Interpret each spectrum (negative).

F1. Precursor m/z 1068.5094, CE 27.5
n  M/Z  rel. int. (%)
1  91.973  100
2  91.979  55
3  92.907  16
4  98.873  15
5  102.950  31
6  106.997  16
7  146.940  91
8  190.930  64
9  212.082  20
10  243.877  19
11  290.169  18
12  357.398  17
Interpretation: Not annotated. It comes off at 655 s.

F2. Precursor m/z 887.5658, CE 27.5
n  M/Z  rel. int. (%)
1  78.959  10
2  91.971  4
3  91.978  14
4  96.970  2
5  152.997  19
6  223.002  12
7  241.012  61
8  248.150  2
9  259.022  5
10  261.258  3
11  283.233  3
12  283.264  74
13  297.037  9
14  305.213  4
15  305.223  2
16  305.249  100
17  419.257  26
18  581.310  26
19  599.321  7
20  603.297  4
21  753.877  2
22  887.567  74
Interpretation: [M-H]- of PI 18:0_20:3, C47H85O13P (rule-based lipid annotation). It comes off at 664 s.
Peaks: m/z 78.959 O3P-; m/z 152.997 C3H6O5P-; m/z 223.002 C6H8O7P-; m/z 241.012 C6H10O8P-; m/z 259.022 C6H12O9P-; m/z 283.264 C18H35O2-; m/z 305.249 C20H33O2-; m/z 419.257 C21H40O6P-; m/z 581.310 C27H50O11P-; m/z 599.321 C27H52O12P-; m/z 603.297 C29H48O11P-; m/z 887.567 precursor

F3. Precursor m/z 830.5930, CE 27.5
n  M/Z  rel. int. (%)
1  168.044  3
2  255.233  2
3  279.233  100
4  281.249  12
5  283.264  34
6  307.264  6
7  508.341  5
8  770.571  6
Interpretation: Fragments are those of a phosphatidylcholine. Mass fits PC 36:2, C44H84NO8P, as [M+HCOO]-. Sum composition; the individual chains are not resolved. It comes off at 668 s.
Peaks: m/z 279.233 C18H31O2-; m/z 281.249 C18H33O2-; m/z 283.264 C18H35O2-; m/z 307.264 C20H35O2-; m/z 508.341 C25H51NO7P-; m/z 770.571 C43H81NO8P- loss of C2H4O2

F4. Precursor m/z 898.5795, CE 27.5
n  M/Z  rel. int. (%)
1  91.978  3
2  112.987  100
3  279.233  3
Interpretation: Composition C46H86NNaO12P-; not identified further. This ion alone may not settle the call. It comes off at 671 s.
Peaks: m/z 112.987 C2H2NaO4-

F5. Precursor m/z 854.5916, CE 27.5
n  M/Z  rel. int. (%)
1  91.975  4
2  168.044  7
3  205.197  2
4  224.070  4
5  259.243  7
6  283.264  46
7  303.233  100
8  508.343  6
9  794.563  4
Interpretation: [M+HCOO]- of PC 38:4, C46H84NO8P. It comes off at 673 s.
Peaks: m/z 168.044 C4H11NO4P-; m/z 259.243 C19H31-; m/z 283.264 C18H35O2-; m/z 303.233 C20H31O2-; m/z 508.343 C25H51NO7P-

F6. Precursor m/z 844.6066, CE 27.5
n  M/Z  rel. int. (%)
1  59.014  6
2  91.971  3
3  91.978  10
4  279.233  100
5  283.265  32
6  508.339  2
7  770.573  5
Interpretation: Head-group and chain ions give phosphatidylcholine: PC 18:0_18:2, C44H84NO8P, [M+CH3COO]-. Chain lengths come from the fragments; sn-positions and double-bond positions are open. It comes off at 674 s.
Peaks: m/z 59.014 C2H3O2-; m/z 279.233 C18H31O2-; m/z 283.265 C18H35O2-; m/z 770.573 C43H81NO8P- loss of C3H6O2

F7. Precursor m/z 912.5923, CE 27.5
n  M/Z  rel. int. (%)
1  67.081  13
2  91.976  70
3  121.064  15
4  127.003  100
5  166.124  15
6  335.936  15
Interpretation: Composition C47H88NNaO12P-; not identified further. This ion alone may not settle the call. It comes off at 674 s.
Peaks: m/z 121.064 C6H10NaO-; m/z 127.003 C3H4NaO4-; m/z 166.124 C10H16NO-

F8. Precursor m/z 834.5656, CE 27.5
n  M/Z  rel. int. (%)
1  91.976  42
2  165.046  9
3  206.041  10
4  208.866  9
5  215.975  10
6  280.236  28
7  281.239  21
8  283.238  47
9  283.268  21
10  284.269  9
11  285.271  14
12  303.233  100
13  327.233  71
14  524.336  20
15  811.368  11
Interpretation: Unknown. It comes off at 688 s.

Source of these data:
Mass spectrometer: Thermo Q Exactive Orbitrap
Run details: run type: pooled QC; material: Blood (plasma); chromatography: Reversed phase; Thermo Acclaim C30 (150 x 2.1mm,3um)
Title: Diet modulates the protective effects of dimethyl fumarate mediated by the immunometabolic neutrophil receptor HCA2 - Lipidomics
